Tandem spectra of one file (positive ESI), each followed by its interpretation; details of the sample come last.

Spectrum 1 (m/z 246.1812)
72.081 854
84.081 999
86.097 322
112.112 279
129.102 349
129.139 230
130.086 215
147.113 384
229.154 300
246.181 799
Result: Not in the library, but it fragments like Lysyl-Isoleucine (CCC(C)C(NC(=O)C(N)CCCCN)C(=O)O) offset by -14.0157 = -CH2. Likely C11H23N3O3, observed as [M+H]+. The scaffold is a hypothesis. Observed at 0.3 min.
Fragment ions: 72.081 C4H10N+ (loss of C7H14N2O3); 84.081 C5H10N+ (loss of C6H14N2O3); 86.097 C5H12N+ (loss of C6H12N2O3); 129.102 C6H13N2O+ (loss of C5H11NO2); 130.086 C6H12NO2+ (loss of C5H12N2O); 147.113 C6H15N2O2+ (loss of C5H9NO); 229.154 C11H21N2O3+ (loss of NH3); 246.181 C11H24N3O3+ (precursor)

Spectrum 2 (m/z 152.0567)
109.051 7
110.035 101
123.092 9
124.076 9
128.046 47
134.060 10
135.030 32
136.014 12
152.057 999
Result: Ion formula C5H6N5O+; adduct and structure open. Estimated probability 1.00. Observed at 0.4 min.
Fragment ions: 109.051 C4H5N4+ (loss of HNCO); 110.035 C4H4N3O+ (loss of CH2N2); 135.030 C5H3N4O+ (loss of NH3); 152.057 C5H6N5O+ (precursor)

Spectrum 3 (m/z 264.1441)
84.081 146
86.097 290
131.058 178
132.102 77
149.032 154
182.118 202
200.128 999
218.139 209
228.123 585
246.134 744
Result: C11H22NO6+; most likely C11H21NO6 as [M+H]+. No structure assigned. Estimated probability 0.97. Observed at 0.5 min.
Possible structures for C11H21NO6 [M+H]+ (probability): 19% CC(C)CC(NCC(=O)C(O)C(O)CO)C(=O)O; 6% CC(C)CC(NCC1(O)OCC(O)C1O)C(=O)O (in silico); 75% not listed
Fragment ions: 84.081 C5H10N+ (loss of C6H12O6); 86.097 C5H12N+ (loss of C6H10O6); 132.102 C6H14NO2+ (loss of C5H8O4); 182.118 C10H16NO2+ (loss of CH6O4); 200.128 C10H18NO3+ (loss of CH2O2 + H2O); 218.139 C10H20NO4+ (loss of CH2O2); 228.123 C11H18NO4+ (loss of 2 H2O); 246.134 C11H20NO5+ (loss of H2O)

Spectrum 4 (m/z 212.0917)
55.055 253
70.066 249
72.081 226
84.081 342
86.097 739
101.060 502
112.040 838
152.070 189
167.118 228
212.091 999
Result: C10H14NO4+; most likely C10H13NO4 as [M+H]+. No structure assigned. Estimated probability 0.80. Observed at 0.5 min.
Fragment ions: 55.055 C4H7+ (loss of C6H7NO4); 70.066 C4H8N+ (loss of C6H6O4); 72.081 C4H10N+ (loss of C6H4O4); 84.081 C5H10N+ (loss of C5H4O4); 101.060 C5H9O2+ (loss of C5H5NO2); 112.040 C5H6NO2+ (loss of C5H8O2); 152.070 C8H10NO2+ (loss of C2H4O2); 212.091 C10H14NO4+ (precursor)

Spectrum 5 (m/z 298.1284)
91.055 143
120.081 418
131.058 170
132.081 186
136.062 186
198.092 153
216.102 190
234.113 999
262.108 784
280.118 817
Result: C14H20NO6+; most likely C14H19NO6 as [M+H]+. No structure assigned. Estimated probability 0.96. Observed at 0.5 min.
Possible structures for C14H19NO6 [M+H]+ (probability): 24% O=C(O)C(Cc1ccccc1)NCC1(O)OCC(O)C1O; 19% O=C(O)C(Cc1ccccc1)NCC(=O)C(O)C(O)CO; 57% not listed
Fragment ions: 91.055 C7H7+; 120.081 C8H10N+ (loss of C6H10O6); 132.081 C9H10N+ (loss of C5H10O6); 198.092 C13H12NO+ (loss of CH8O5); 216.102 C13H14NO2+ (loss of CH6O4); 234.113 C13H16NO3+ (loss of CH2O2 + H2O); 262.108 C14H16NO4+ (loss of 2 H2O); 280.118 C14H18NO5+ (loss of H2O)

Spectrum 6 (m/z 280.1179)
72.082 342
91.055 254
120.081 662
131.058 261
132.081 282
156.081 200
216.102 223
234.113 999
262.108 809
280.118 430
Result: Ion formula C14H18NO5+; adduct and structure open. Estimated probability 0.99. Observed at 0.5 min.
Fragment ions: 72.082 C4H10N+; 91.055 C7H7+ (loss of C7H11NO5); 120.081 C8H10N+ (loss of C6H8O5); 132.081 C9H10N+ (loss of C5H8O5); 156.081 C11H10N+ (loss of C3H8O5); 216.102 C13H14NO2+ (loss of CH2O2 + H2O); 234.113 C13H16NO3+ (loss of CH2O2); 262.108 C14H16NO4+ (loss of H2O); 280.118 C14H18NO5+ (precursor)

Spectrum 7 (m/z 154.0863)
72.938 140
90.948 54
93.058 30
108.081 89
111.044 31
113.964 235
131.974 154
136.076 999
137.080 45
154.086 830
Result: Ion formula C8H12NO2+; adduct and structure open. Estimated probability 1.00. Observed at 0.6 min.
Fragment ions: 108.081 C7H10N+ (loss of CH2O2); 136.076 C8H10NO+ (loss of H2O); 154.086 C8H12NO2+ (precursor)

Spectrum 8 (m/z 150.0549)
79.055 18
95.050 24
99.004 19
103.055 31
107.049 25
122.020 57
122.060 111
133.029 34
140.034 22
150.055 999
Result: Ion formula C8H8NO2+; adduct and structure open. Estimated probability 0.99. Observed at 0.6 min.
Fragment ions: 79.055 C6H7+ (loss of C2HNO2); 95.050 C6H7O+ (loss of C2HNO); 107.049 C7H7O+ (loss of HNCO); 122.060 C7H8NO+ (loss of CO); 133.029 C8H5O2+ (loss of NH3); 150.055 C8H8NO2+ (precursor)

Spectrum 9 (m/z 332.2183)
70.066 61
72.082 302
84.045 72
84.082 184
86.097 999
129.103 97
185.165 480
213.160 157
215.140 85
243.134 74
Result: C15H30N3O5+; most likely C15H29N3O5 as [M+H]+. No structure assigned. Estimated probability 0.97. Observed at 0.6 min.
Possible structures for C15H29N3O5 [M+H]+ (probability): 9% Leu-Val-Thr, CC(C)CC(N)C(=O)NC(C(=O)NC(C(=O)O)C(C)O)C(C)C; 3% Ile-Val-Thr, CCC(C)C(N)C(=O)NC(C(=O)NC(C(=O)O)C(C)O)C(C)C; 88% not listed
Fragment ions: 70.066 C4H8N+; 72.082 C4H10N+; 84.045 C4H6NO+; 84.082 C5H10N+; 86.097 C5H12N+; 129.103 C6H13N2O+; 185.165 C10H21N2O+ (loss of C5H9NO4); 213.160 C11H21N2O2+ (loss of C4H9NO3); 215.140 C10H19N2O3+ (loss of C5H11NO2); 243.134 C11H19N2O4+ (loss of C4H11NO)

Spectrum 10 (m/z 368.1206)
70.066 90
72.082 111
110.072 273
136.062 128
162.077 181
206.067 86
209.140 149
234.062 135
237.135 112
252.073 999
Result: C14H18N5O7+; most likely C14H17N5O7 as [M+H]+. No structure assigned. Estimated probability 0.95. Observed at 0.6 min.
Possible structures for C14H17N5O7 [M+H]+ (probability): 22% O=C(O)CC(Nc1ncnc2c1ncn2C1CC(O)C(CO)O1)C(=O)O (in silico); 78% not listed
Fragment ions: 70.066 C4H8N+; 72.082 C4H10N+; 110.072 C5H8N3+; 206.067 C8H8N5O2+ (loss of C6H10O5); 234.062 C8H12NO7+ (loss of C6H6N4); 237.135 C11H17N4O2+ (loss of C3HNO5); 252.073 C9H10N5O4+ (loss of C5H8O3)

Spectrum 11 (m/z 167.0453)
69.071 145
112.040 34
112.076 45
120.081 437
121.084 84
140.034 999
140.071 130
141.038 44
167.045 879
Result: C7H7N2O3+; most likely C7H6N2O3 as [M+H]+. No structure assigned. Estimated probability 1.00. Observed at 0.7 min.
Fragment ions: 140.034 C6H6NO3+ (loss of HCN); 167.045 C7H7N2O3+ (precursor)

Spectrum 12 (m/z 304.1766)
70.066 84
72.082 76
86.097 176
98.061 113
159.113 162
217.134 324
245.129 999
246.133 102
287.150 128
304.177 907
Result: Ion formula C15H22N5O2+; adduct and structure open. Class: Carboxylic acids and derivatives. Estimated probability 1.00. Observed at 0.7 min.
Fragment ions: 70.066 C4H8N+; 72.082 C4H10N+; 86.097 C5H12N+; 98.061 C5H8NO+; 159.113 C7H15N2O2+ (loss of C8H7N3); 217.134 C13H17N2O+ (loss of C2H5N3O); 245.129 C14H17N2O2+ (loss of CH5N3); 287.150 C15H19N4O2+ (loss of NH3); 304.177 C15H22N5O2+ (precursor)

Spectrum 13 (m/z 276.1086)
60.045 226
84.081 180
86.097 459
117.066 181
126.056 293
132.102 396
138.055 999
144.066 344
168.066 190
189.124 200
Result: Ion formula C11H18NO7+; adduct and structure open. Class: Organooxygen compounds. Estimated probability 0.99. Observed at 0.7 min.
Possible structures (probability): 34% N-Acetylmuramic Acid, CC(=O)NC1C(O)OC(CO)C(O)C1OC(C)C(=O)O as [M+H-H2O]+; 28% CC(O)=NC1C2OCC(O2)C(O)C1OC(C)C(=O)O as [M+H]+; 8% C=CC(=O)N(C(C)=O)C1C(O)OC(CO)C(O)C1O as [M+H]+; 30% not listed
Fragment ions: 60.045 C2H6NO+; 84.081 C5H10N+ (loss of C6H8O7); 86.097 C5H12N+ (loss of C6H6O7); 126.056 C6H8NO2+ (loss of C5H10O5); 132.102 C6H14NO2+ (loss of C5H4O5); 138.055 C7H8NO2+ (loss of C4H10O5); 144.066 C6H10NO3+ (loss of C5H8O4); 168.066 C8H10NO3+ (loss of C3H8O4)

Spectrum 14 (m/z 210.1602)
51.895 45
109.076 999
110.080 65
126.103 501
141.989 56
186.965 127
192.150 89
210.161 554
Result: C11H20N3O+; most likely C11H19N3O as [M+H]+. No structure assigned. Estimated probability 0.99. Observed at 0.7 min.
Fragment ions: 109.076 C6H9N2+ (loss of C5H11NO); 126.103 C6H12N3+ (loss of C5H8O); 192.150 C11H18N3+ (loss of H2O); 210.161 C11H20N3O+ (precursor)

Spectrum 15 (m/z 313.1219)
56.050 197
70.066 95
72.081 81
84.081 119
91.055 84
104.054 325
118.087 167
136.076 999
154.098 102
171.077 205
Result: C14H21N2O4S+; most likely C14H20N2O4S as [M+H]+. No structure assigned. Estimated probability 0.97. Observed at 0.7 min.
Possible structures for C14H20N2O4S [M+H]+ (probability): 9% Tyr-Met, CSCCC(NC(=O)C(N)Cc1ccc(O)cc1)C(=O)O; 9% Methionyl-tyrosine, CSCCC(N)C(=O)NC(Cc1ccc(O)cc1)C(=O)O; 82% not listed
Fragment ions: 56.050 C3H6N+; 70.066 C4H8N+; 72.081 C4H10N+; 84.081 C5H10N+; 91.055 C7H7+; 104.054 C4H10NS+; 118.087 C5H12NO2+ (loss of C9H9NO2S); 136.076 C8H10NO+ (loss of C6H11NO3S); 171.077 C7H11N2O3+ (loss of C7H10OS)

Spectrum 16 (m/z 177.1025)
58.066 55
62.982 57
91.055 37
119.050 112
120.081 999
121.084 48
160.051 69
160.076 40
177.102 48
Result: Ion formula C10H13N2O+; adduct and structure open. May be an in-source fragment. Estimated probability 1.00. Observed at 0.8 min.
Fragment ions: 58.066 C3H8N+ (loss of C7H5NO); 119.050 C8H7O+ (loss of C2H6N2); 120.081 C8H10N+ (loss of C2H3NO); 177.102 C10H13N2O+ (precursor)

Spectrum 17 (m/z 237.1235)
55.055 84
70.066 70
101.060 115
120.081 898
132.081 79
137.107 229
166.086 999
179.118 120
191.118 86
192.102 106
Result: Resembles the [M+H]+ spectrum of Glycyl-L-phenylalanine (NCC(=O)NC(Cc1ccccc1)C(=O)O, m/z 223.1077); the precursor differs by +CH2. Ion C12H17N2O3+, neutral C12H16N2O3. Treat the relationship as a lead only. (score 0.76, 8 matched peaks). Observed at 0.8 min.
Fragment ions: 55.055 C4H7+ (loss of C8H10N2O3); 70.066 C4H8N+ (loss of C8H9NO3); 101.060 C5H9O2+ (loss of C7H8N2O); 120.081 C8H10N+ (loss of C4H7NO3); 166.086 C9H12NO2+ (loss of C3H5NO); 191.118 C11H15N2O+ (loss of CH2O2); 192.102 C11H14NO2+ (loss of CH3NO)

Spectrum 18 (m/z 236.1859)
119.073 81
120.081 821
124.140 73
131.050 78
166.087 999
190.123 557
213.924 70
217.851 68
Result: Unknown. Observed at 1.0 min.

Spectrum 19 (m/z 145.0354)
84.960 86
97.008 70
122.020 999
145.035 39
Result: Unassigned. Observed at 1.4 min.

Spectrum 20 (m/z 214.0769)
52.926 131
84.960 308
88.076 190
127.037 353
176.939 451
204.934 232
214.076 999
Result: Unassigned. Observed at 1.7 min.

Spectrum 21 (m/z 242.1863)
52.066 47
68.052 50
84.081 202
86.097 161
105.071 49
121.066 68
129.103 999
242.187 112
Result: Ion formula C12H24N3O2+; adduct and structure open. Class: Carboxylic acids and derivatives. Estimated probability 0.98. Observed at 2.0 min.
Possible structures (probability): 9% isoleucyl-lysine, CCC(C)C(N)C(=O)NC(CCCCN)C(=O)O as [M+H-H2O]+; 8% 3-(4-aminobutyl)-6-(2-methylpropyl)piperazine-2,5-dione, CC(C)CC1NC(=O)C(CCCCN)NC1=O as [M+H]+; 83% not listed
Fragment ions: 84.081 C5H10N+ (loss of C7H14N2O2); 86.097 C5H12N+ (loss of C7H12N2O2); 121.066 C8H9O+ (loss of C4H15N3O); 129.103 C6H13N2O+ (loss of C6H11NO); 242.187 C12H24N3O2+ (precursor)

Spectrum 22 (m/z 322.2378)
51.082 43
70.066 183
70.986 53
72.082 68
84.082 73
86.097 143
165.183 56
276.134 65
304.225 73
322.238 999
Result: Ion formula C19H32NO3+; adduct and structure open. Estimated probability 0.96. Observed at 2.0 min.
Possible structures for C19H31NO3 [M+H]+ (probability): 17% CCN(CC)CC1C(=O)OC2C1CCC(C)=CCCC1(C)OC21; 6% CCN(CC)CCCOC(=O)COc1cc(C)ccc1C(C)C; 5% CCN(CC)CC1C(=O)OC23C(CCC4(C)OC42)C(C)CCC13; 72% not listed
Fragment ions: 70.066 C4H8N+; 72.082 C4H10N+; 84.082 C5H10N+; 86.097 C5H12N+; 322.238 C19H32NO3+ (precursor)

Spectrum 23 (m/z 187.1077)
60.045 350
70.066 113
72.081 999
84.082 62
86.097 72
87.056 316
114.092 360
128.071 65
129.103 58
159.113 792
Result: Ion formula C8H15N2O3+; adduct and structure open. Class: Carboxylic acids and derivatives. Estimated probability 1.00. Observed at 2.0 min.
Possible structures for C8H14N2O3 [M+H]+ (probability): 33% 3-(hydroxymethyl)-6-propan-2-ylpiperazine-2,5-dione, CC(C)C1NC(=O)C(CO)NC1=O; 67% not listed
Fragment ions: 60.045 C2H6NO+ (loss of C6H9NO2); 70.066 C4H8N+ (loss of C4H7NO3); 72.081 C4H10N+ (loss of C4H5NO3); 84.082 C5H10N+ (loss of C3H5NO3); 86.097 C5H12N+ (loss of C3H3NO3); 87.056 C3H7N2O+ (loss of C5H8O2); 114.092 C6H12NO+ (loss of C2H3NO2); 128.071 C6H10NO2+ (loss of C2H5NO); 129.103 C6H13N2O+ (loss of C2H2O2); 159.113 C7H15N2O2+ (loss of CO)

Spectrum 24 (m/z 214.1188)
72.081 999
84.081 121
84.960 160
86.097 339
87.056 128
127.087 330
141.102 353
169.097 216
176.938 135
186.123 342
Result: Ion formula C9H16N3O3+; adduct and structure open. Class: Carboxylic acids and derivatives. Estimated probability 0.92. Observed at 2.0 min.
Possible structures (probability): 14% Asn-Val, CC(C)C(NC(=O)C(N)CC(N)=O)C(=O)O as [M+H-H2O]+; 7% 2-[(2S,5S)-3,6-dioxo-5-propan-2-ylpiperazin-2-yl]acetamide, CC(C)C1NC(=O)C(CC(N)=O)NC1=O as [M+H]+ (in silico); 79% not listed
Fragment ions: 72.081 C4H10N+ (loss of C5H6N2O3); 84.081 C5H10N+ (loss of C4H6N2O3); 86.097 C5H12N+ (loss of C4H4N2O3); 87.056 C3H7N2O+ (loss of C6H9NO2); 127.087 C6H11N2O+ (loss of C3H5NO2); 141.102 C7H13N2O+ (loss of C2H3NO2); 169.097 C8H13N2O2+ (loss of CH3NO); 186.123 C8H16N3O2+ (loss of CO)

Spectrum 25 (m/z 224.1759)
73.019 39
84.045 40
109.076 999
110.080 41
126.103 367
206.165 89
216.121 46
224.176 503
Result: C12H22N3O+; most likely C12H21N3O as [M+H]+. No structure assigned. Estimated probability 0.98. Observed at 2.0 min.
Fragment ions: 84.045 C4H6NO+ (loss of C8H16N2); 109.076 C6H9N2+ (loss of C6H13NO); 126.103 C6H12N3+ (loss of C6H10O); 206.165 C12H20N3+ (loss of H2O); 224.176 C12H22N3O+ (precursor)

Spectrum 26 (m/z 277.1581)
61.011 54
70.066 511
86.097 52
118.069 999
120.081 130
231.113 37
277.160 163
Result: C12H25N2O3S+; most likely C12H24N2O3S as [M+H]+. No structure assigned. Estimated probability 0.99. Observed at 2.1 min.
Fragment ions: 61.011 C2H5S+; 70.066 C4H8N+; 86.097 C5H12N+ (loss of C7H13NO3S); 118.069 C5H12NS+ (loss of C7H13NO3); 120.081 C8H10N+ (loss of C4H15NO3S); 277.160 C12H25N2O3S+ (precursor)

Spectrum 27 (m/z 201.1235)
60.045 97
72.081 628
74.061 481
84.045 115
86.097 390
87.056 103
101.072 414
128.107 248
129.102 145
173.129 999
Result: Ion formula C9H17N2O3+; adduct and structure open. Class: Carboxylic acids and derivatives. Estimated probability 0.99. Observed at 2.1 min.
Possible structures for C9H16N2O3 [M+H]+ (probability): 26% 3-[(1R)-1-hydroxyethyl]-6-propan-2-ylpiperazine-2,5-dione, CC(C)C1NC(=O)C(C(C)O)NC1=O; 74% not listed
Fragment ions: 60.045 C2H6NO+ (loss of C7H11NO2); 72.081 C4H10N+ (loss of C5H7NO3); 74.061 C3H8NO+ (loss of C6H9NO2); 84.045 C4H6NO+ (loss of C5H11NO2); 86.097 C5H12N+ (loss of C4H5NO3); 87.056 C3H7N2O+ (loss of C6H10O2); 101.072 C4H9N2O+ (loss of C5H8O2); 128.107 C7H14NO+ (loss of C2H3NO2); 129.102 C6H13N2O+ (loss of C3H4O2); 173.129 C8H17N2O2+ (loss of CO)

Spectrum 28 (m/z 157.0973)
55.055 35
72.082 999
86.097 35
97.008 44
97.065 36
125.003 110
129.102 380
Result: Ion formula C7H13N2O2+; adduct and structure open. Estimated probability 1.00. Observed at 2.1 min.
Fragment ions: 72.082 C4H10N+ (loss of C3H3NO2); 129.102 C6H13N2O+ (loss of CO)

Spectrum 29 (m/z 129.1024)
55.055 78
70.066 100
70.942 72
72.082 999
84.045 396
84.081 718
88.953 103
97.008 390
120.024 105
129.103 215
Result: Ion formula C6H13N2O+; adduct and structure open. Estimated probability 0.99. Observed at 2.1 min.
Fragment ions: 55.055 C4H7+ (loss of C2H6N2O); 70.066 C4H8N+ (loss of C2H5NO); 72.082 C4H10N+ (loss of C2H3NO); 84.045 C4H6NO+ (loss of C2H7N); 84.081 C5H10N+ (loss of CH3NO); 129.103 C6H13N2O+ (precursor)

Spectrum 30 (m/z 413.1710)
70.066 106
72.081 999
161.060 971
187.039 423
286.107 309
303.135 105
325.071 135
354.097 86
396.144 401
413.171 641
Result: Level 4: C22H25N2O6+. Observed at 2.2 min.
Fragment ions: 70.066 C4H8N+; 72.081 C4H10N+; 161.060 C10H9O2+; 187.039 C11H7O3+; 303.135 C16H19N2O4+ (loss of C6H6O2); 325.071 C18H13O6+ (loss of C4H12N2); 354.097 C19H16NO6+ (loss of C3H9N); 396.144 C22H22NO6+ (loss of NH3); 413.171 C22H25N2O6+ (precursor)

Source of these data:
Species: Rattus norvegicus
Mass spectrometer: Q Exactive
Material: feces
Method: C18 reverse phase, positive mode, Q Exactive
Strain: Sprague Dawley
Extract: methanol-water methanol-water (1:1)
Sleep: sleep deprivation
Time: time point 3
Latitude and longitude as deposited: 42.06 N, 87.67 W
Treatment: prebiotic diet (GOS and polydextrose)
Study: ONR Primary - Stool and Plasma
